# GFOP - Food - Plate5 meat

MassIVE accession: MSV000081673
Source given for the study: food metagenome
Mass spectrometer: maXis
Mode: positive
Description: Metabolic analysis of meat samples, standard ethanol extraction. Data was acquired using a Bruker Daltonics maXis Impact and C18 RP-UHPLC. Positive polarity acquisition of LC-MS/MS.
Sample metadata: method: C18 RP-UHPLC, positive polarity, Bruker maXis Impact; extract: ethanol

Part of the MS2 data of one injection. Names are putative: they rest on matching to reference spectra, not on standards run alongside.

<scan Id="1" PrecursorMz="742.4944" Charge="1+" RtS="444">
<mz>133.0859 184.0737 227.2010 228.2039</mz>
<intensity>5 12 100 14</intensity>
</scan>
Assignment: Ion C36H72NO14+, likely [M+NH4]+ of C36H68O14; structure open. Confidence 0.90.
Assigned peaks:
  227.2010 = C14H27O2+
  184.0737 = C9H12O4+•

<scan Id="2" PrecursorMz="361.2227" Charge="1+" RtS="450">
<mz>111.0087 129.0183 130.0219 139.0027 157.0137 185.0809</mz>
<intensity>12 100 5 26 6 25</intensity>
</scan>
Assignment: Tributyl citrate, C18H32O7, [M+H]+, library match (level 2). SMILES CCCCOC(=O)CC(O)(CC(=O)OCCCC)C(=O)OCCCC. (Organic acids and derivatives / Carboxylic acids and derivatives).
Assigned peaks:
  185.0809 = C9H13O4+
  157.0137 = C6H5O5+
  129.0183 = C5H5O4+
  111.0087 = C5H3O3+

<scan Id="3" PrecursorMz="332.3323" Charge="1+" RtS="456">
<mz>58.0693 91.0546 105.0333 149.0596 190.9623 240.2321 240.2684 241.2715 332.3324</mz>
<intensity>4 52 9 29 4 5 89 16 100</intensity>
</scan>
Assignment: The ion is C23H42N+. Class: Benzene and substituted derivatives. Confidence 1.00.
Assigned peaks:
  332.3324 = precursor
  240.2684 = C16H34N+
  91.0546 = C7H7+

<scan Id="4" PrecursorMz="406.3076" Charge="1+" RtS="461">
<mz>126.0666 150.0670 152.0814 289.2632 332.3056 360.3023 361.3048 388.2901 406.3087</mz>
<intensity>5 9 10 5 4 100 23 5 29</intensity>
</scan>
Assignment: Ion C23H40N3O3+, likely [M+H]+ of C23H39N3O3; structure open. Confidence 0.92.
Assigned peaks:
  406.3087 = precursor
  360.3023 = C22H38N3O+
  332.3056 = C21H38N3+
  289.2632 = C19H33N2+
  152.0814 = C7H10N3O+
  150.0670 = C7H8N3O+
  126.0666 = C5H8N3O+

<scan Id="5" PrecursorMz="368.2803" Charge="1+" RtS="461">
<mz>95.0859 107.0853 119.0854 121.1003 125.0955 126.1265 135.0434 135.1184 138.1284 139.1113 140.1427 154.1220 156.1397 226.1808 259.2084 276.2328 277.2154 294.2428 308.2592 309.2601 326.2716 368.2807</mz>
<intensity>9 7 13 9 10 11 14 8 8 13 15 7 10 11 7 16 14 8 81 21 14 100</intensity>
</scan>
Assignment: The ion is C21H38NO4+. Confidence 0.97.
Assigned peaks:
  368.2807 = precursor
  308.2592 = C19H34NO2+
  294.2428 = C18H32NO2+
  277.2154 = C18H29O2+
  276.2328 = C18H30NO+
  226.1808 = C13H24NO2+
  154.1220 = C9H16NO+
  140.1427 = C9H18N+
  139.1113 = C9H15O+
  138.1284 = C9H16N+
  135.0434 = C8H7O2+
  125.0955 = C8H13O+
  121.1003 = C9H13+
  119.0854 = C9H11+
  107.0853 = C8H11+
  95.0859 = C7H11+

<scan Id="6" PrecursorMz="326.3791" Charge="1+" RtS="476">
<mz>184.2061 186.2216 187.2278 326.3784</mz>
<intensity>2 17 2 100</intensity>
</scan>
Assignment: [M]+ of C22H48N: Didecyl-dimethylammonium, CCCCCCCCCC[N+](C)(C)CCCCCCCCCC, or an isomer much like it. Class: Organonitrogen compounds. Confidence 0.96.
Chance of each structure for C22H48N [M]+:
  Didecyl-dimethylammonium, CCCCCCCCCC[N+](C)(C)CCCCCCCCCC 0.96
  other 0.04
Assigned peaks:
  326.3784 = precursor
  186.2216 = C12H28N+
  184.2061 = C12H26N+

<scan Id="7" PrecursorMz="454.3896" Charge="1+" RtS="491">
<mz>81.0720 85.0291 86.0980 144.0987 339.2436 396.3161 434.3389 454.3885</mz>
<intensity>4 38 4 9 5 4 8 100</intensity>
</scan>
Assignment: The ion is C27H52NO4+. Confidence 0.98.
Assigned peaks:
  454.3885 = precursor
  85.0291 = C4H5O2+

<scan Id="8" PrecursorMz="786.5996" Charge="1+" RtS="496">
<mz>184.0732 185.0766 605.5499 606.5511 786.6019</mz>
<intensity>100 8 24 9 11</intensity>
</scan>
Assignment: The ion is C44H85NO8P+. Class: Glycerophospholipids. Confidence 0.98.
Assigned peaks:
  786.6019 = precursor
  605.5499 = C39H73O4+
  184.0732 = C5H15NO4P+

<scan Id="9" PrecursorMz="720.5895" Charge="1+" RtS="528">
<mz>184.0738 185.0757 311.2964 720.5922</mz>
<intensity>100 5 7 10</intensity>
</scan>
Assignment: ether phosphatidylcholine; PC O-32:0; C40H82NO7P; [M+H]+. Only the total of carbons and double bonds is known.
Assigned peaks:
  720.5922 = precursor
  184.0738 = C5H15NO4P+

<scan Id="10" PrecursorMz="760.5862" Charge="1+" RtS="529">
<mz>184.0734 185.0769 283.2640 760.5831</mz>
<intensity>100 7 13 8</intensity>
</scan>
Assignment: Level 3: PC 34:1 | C42H82NO8P | [M+H]+. Only the total of carbons and double bonds is known.
Assigned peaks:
  760.5831 = precursor
  283.2640 = C18H35O2+
  184.0734 = C5H15NO4P+

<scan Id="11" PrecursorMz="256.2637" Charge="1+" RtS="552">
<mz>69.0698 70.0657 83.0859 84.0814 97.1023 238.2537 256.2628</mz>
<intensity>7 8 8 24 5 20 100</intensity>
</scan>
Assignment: Ion C16H34NO+, likely [M+H]+ of C16H33NO; structure open. Confidence 0.98.
Assigned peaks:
  256.2628 = precursor
  238.2537 = C16H32N+
  84.0814 = C5H10N+
  83.0859 = C6H11+
  70.0657 = C4H8N+
  69.0698 = C5H9+

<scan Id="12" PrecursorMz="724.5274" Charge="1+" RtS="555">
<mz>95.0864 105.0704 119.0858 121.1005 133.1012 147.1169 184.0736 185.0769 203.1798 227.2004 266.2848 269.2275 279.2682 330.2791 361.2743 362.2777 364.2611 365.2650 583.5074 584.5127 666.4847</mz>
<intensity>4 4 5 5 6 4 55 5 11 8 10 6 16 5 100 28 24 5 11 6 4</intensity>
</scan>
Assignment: The ion is C41H75NO7P+. Class: Glycerophospholipids. Confidence 0.99.
Assigned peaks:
  666.4847 = C38H69NO6P+
  583.5074 = C39H67O3+
  364.2611 = C18H39NO4P+
  361.2743 = C23H37O3+
  330.2791 = C22H36NO+
  279.2682 = C19H35O+
  269.2275 = C20H29+
  266.2848 = C18H36N+
  227.2004 = C14H27O2+
  203.1798 = C15H23+
  184.0736 = C5H15NO4P+
  147.1169 = C11H15+
  121.1005 = C9H13+
  119.0858 = C9H11+
  105.0704 = C8H9+
  95.0864 = C7H11+

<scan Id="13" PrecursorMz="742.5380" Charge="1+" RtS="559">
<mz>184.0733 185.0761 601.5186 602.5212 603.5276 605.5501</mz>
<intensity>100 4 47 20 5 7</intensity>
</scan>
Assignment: The ion is C41H77NO8P+. Class: Glycerophospholipids. Confidence 0.99.
Assigned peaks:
  605.5501 = C39H73O4+
  601.5186 = C39H69O4+
  184.0733 = C5H15NO4P+

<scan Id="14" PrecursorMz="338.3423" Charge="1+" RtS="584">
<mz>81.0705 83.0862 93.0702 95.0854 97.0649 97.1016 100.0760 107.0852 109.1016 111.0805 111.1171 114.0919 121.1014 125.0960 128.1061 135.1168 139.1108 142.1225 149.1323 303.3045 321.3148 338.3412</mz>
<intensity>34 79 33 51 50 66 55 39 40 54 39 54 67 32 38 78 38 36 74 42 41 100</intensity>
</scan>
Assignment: [M+H]+ of FA 22:1 amide, C22H43NO; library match, given at the level the spectrum supports. Class: fatty acid amide.
Assigned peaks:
  338.3412 = precursor
  321.3148 = C22H41O+
  303.3045 = C22H39+
  149.1323 = C11H17+
  142.1225 = C8H16NO+
  135.1168 = C10H15+
  125.0960 = C8H13O+
  121.1014 = C9H13+
  114.0919 = C6H12NO+
  111.1171 = C8H15+
  111.0805 = C7H11O+
  109.1016 = C8H13+
  107.0852 = C8H11+
  100.0760 = C5H10NO+
  97.1016 = C7H13+
  97.0649 = C6H9O+
  95.0854 = C7H11+
  93.0702 = C7H9+
  83.0862 = C6H11+
  81.0705 = C6H9+

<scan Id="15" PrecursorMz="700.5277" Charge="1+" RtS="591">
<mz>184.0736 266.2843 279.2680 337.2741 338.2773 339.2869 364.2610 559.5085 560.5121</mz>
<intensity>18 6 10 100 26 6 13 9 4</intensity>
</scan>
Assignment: The ion is C39H75NO7P+. Class: Glycerophospholipids. Confidence 1.00.
Assigned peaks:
  559.5085 = C37H67O3+
  364.2610 = C18H39NO4P+
  337.2741 = C21H37O3+
  279.2680 = C19H35O+
  266.2843 = C18H36N+
  184.0736 = C5H15NO4P+

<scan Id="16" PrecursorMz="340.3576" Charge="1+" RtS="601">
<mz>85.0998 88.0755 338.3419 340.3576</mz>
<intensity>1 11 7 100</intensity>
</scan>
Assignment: The ion is C22H46NO+. Confidence 0.99.
Chance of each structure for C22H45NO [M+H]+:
  Docosanamide, CCCCCCCCCCCCCCCCCCCCCC(N)=O 0.30
  4-octadecylmorpholine, CCCCCCCCCCCCCCCCCCN1CCOCC1 0.07
  4-(16-methylheptadecyl)morpholine, CC(C)CCCCCCCCCCCCCCCN1CCOCC1 0.04
  other 0.59
Assigned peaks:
  340.3576 = precursor
  88.0755 = C4H10NO+

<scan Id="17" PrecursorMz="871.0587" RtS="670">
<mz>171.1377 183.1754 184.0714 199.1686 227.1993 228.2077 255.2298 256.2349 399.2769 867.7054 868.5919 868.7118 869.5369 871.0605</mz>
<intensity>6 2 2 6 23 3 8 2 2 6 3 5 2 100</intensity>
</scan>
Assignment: Unassigned.

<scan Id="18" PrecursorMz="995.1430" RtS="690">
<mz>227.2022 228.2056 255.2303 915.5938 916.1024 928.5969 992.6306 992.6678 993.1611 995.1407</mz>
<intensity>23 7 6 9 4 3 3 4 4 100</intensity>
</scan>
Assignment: No annotation.

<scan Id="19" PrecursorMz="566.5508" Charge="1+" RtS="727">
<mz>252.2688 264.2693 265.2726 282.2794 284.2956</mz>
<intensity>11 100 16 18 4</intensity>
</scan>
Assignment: Cer 18:1;O2/18:0, C36H71NO3, [M+H]+; ceramide by its class-specific fragments.
Assigned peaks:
  284.2956 = C18H38NO+
  282.2794 = C18H36NO+
  264.2693 = C18H34N+
  252.2688 = C17H34N+

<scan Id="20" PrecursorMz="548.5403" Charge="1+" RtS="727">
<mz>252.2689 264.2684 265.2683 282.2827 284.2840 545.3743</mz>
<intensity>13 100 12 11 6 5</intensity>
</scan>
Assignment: Fragments are those of a ceramide. Mass fits Cer 18:1;O2/18:0, C36H71NO3, as [M+H-H2O]+. Double-bond positions are not determined.
Assigned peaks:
  264.2684 = C18H34N+
  252.2689 = C17H34N+

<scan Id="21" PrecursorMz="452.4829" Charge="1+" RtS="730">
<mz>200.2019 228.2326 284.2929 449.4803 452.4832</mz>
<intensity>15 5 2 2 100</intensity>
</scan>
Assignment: Ion C30H62NO+, likely [M+H]+ of C30H61NO; structure open. Class: Fatty Acyls. Confidence 0.95.
Chance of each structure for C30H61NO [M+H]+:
  N-octadecyldodecanamide, CCCCCCCCCCCCCCCCCCNC(=O)CCCCCCCCCCC 0.45
  2-decyl-3-methylnonadecanamide, CCCCCCCCCCCCCCCCC(C)C(CCCCCCCCCC)C(N)=O 0.04
  N-hexadecyltetradecanamide, CCCCCCCCCCCCCCCCNC(=O)CCCCCCCCCCCCC 0.04
  other 0.47
Assigned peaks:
  452.4832 = precursor
  228.2326 = C14H30NO+
  200.2019 = C12H26NO+

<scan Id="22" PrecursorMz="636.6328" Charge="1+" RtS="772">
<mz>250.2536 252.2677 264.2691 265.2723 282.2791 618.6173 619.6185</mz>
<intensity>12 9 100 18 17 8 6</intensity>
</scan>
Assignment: Level 3: Cer 18:1;O2/23:0 | C41H81NO3 | [M+H]+. Double-bond positions are not determined.
Assigned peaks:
  618.6173 = C41H80NO2+
  282.2791 = C18H36NO+
  264.2691 = C18H34N+
  250.2536 = C17H32N+

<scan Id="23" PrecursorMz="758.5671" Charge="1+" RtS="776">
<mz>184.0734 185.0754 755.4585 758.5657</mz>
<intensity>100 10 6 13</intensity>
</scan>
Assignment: phosphatidylcholine; PC 34:2; C42H80NO8P; [M+H]+.
Assigned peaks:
  758.5657 = precursor
  184.0734 = C5H15NO4P+
